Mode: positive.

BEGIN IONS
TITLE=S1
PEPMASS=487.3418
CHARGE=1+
93.071 199 C7H9+
95.086 168 C7H11+
107.086 175 C8H11+
109.102 159 C8H13+
119.086 151 C9H11+
121.101 452
289.179 214 C18H25O3+
427.283 274 C27H39O4+ (C3H8O lost)
469.333 188 C30H45O4+ (H2O lost)
487.344 999 C30H47O5+ (precursor)
END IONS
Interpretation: The ion is C30H47O5+. Estimated probability 1.00. tR 4.6 min.

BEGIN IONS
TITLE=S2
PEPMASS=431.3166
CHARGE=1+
107.086 226 C8H11+
109.102 221 C8H13+
127.112 259
133.102 347
147.117 315
159.118 291 C12H15+
367.300 598 C26H39O+ (CH2O2 + H2O lost)
385.312 219
395.293 433 C27H39O2+ (2 H2O lost)
413.306 999 C27H41O3+ (H2O lost)
END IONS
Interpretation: Level 3: related to the [M+H-H2O]+ ion of Deoxycholic acid, CC(CCC(=O)O)C1CCC2C3CCC4CC(O)CCC4(C)C3CC(O)C12C, with +C3H4O (+56.0262 Da). (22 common, 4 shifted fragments) Ion formula C27H43O4+. The formula is firmer than the structure. tR 4.6 min.

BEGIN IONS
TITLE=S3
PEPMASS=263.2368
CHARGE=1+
67.055 745 C5H7+
81.071 999 C6H9+
91.055 218 C7H7+
95.086 852 C7H11+
109.102 584 C8H13+
119.086 255 C9H11+
123.117 244 C9H15+
133.101 299
245.225 432
263.238 513 C18H31O+ (precursor)
END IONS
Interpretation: The ion is C18H31O+. Class: Fatty Acyls. Estimated probability 1.00. tR 4.6 min.

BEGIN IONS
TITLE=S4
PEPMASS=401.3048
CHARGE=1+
57.034 456 C3H5O+
95.086 380 C7H11+
107.086 377 C8H11+
117.055 999 C5H9O3+
121.101 300
133.101 333
135.117 289
191.179 607 C14H23+
383.294 881 C26H39O2+ (H2O lost)
401.305 626 C26H41O3+ (precursor)
END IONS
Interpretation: The ion is C26H41O3+. Estimated probability 0.98. tR 4.7 min.

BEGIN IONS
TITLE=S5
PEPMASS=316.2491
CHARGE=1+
70.066 39
72.045 44 C3H6NO+
88.076 38
106.087 125 C4H12NO2+
116.071 999 C5H10NO2+
134.082 144 C5H12NO3+
END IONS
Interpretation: The ion is C17H34NO4+. Class: Fatty Acyls. Estimated probability 1.00. tR 4.7 min.

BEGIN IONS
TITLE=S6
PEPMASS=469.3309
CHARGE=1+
95.086 300 C7H11+
107.086 277 C8H11+
109.101 234 C8H13+
119.086 299 C9H11+
121.102 236
187.149 187 C14H19+
405.316 214 C29H41O+ (CH2O2 + H2O lost)
423.325 216 C29H43O2+ (CH2O2 lost)
451.321 286 C30H43O3+ (H2O lost)
469.332 999 C30H45O4+ (precursor)
END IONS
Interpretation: C30H45O4+; most likely C30H44O4 as [M+H]+. No structure assigned. Estimated probability 0.80. tR 4.8 min.
Possible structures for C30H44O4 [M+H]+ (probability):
CC1(C(=O)O)CCC2(C)CCC3(C)C(=C2C1)CC(=O)C1C2(C)CCC(=O)C(C)(C)C2CCC13C (8%)
CC1(C)CCC23CCC4(C)C(CCC5C6(C)CC(=O)C(=O)C(C)(C)C6CCC54C)C2C1OC3=O (3%)
not listed (89%)

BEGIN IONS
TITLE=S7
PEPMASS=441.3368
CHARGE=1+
95.086 206 C7H11+
107.086 269 C8H11+
121.065 192 C8H9O+
121.102 236
127.112 310 C8H15O+
189.128 182 C13H17O+
315.232 558 C21H31O2+
343.264 286 C23H35O2+ (C6H10O lost)
423.322 342
441.335 999 C29H45O3+ (precursor)
END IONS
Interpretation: The ion is C29H45O3+. Estimated probability 1.00. tR 4.8 min.

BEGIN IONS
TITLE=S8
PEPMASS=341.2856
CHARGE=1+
81.071 313 C6H9+
95.087 494 C7H11+
107.086 309 C8H11+
109.102 564 C8H13+
119.087 287 C9H11+
121.102 316
135.117 482
147.117 297
203.180 739 C15H23+
341.285 999 C24H37O+ (precursor)
END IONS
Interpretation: The ion is C24H37O+. Estimated probability 0.99. tR 4.9 min.

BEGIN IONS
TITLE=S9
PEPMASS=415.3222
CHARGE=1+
81.071 189 C6H9+
95.086 163 C7H11+
107.086 129 C8H11+
109.102 142 C8H13+
119.086 175 C9H11+
135.117 173
147.117 132
165.091 140 C10H13O2+
397.312 246 C27H41O2+ (H2O lost)
415.324 999 C27H43O3+ (precursor)
END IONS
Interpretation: The ion is C27H43O3+. Estimated probability 1.00. tR 4.9 min.

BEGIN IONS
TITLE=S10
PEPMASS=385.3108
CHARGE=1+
81.071 350 C6H9+
95.086 582 C7H11+
107.086 584 C8H11+
109.102 559 C8H13+
121.102 999
133.102 308
135.117 684
191.180 780 C14H23+
203.180 414 C15H23+
385.310 795 C26H41O2+ (precursor)
END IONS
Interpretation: The ion is C26H41O2+. Class: Steroids and steroid derivatives. Estimated probability 1.00. tR 4.9 min.

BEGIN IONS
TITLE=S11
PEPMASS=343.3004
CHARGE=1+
81.071 510 C6H9+
95.086 957 C7H11+
107.086 361 C8H11+
109.102 513 C8H13+
121.102 447
123.117 371 C9H15+
135.117 312
137.133 448 C10H17+
325.290 778 C24H37+ (H2O lost)
343.300 999 C24H39O+ (precursor)
END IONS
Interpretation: The ion is C24H39O+. Class: Steroids and steroid derivatives. Estimated probability 1.00. tR 5.0 min.

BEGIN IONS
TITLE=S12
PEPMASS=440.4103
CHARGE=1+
57.071 73 C4H9+
62.061 174 C2H8NO+
81.070 96 C6H9+
85.066 137 C5H9O+
95.086 84 C7H11+
102.092 300 C5H12NO+
283.263 547 C18H35O2+
300.289 109 C18H38NO2+
340.321 569 C21H42NO2+
440.411 999 C27H54NO3+ (precursor)
END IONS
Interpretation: C27H54NO3+; most likely C27H53NO3 as [M+H]+. No structure assigned. Class: Fatty Acyls. Estimated probability 0.96. tR 5.0 min.
Possible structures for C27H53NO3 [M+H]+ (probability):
CCCCCCCCCCCCCCCC(=O)OCCN1C(C)(C)CC(O)CC1(C)C (in silico) (20%)
not listed (80%)

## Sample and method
Source: Cerbera manghas
Mass spectrometer: Q Exactive
Extract: ethyl acetate (100%)
Material: leaves
Method: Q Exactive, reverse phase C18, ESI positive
Title: sdiv ecometabolomics toydataset
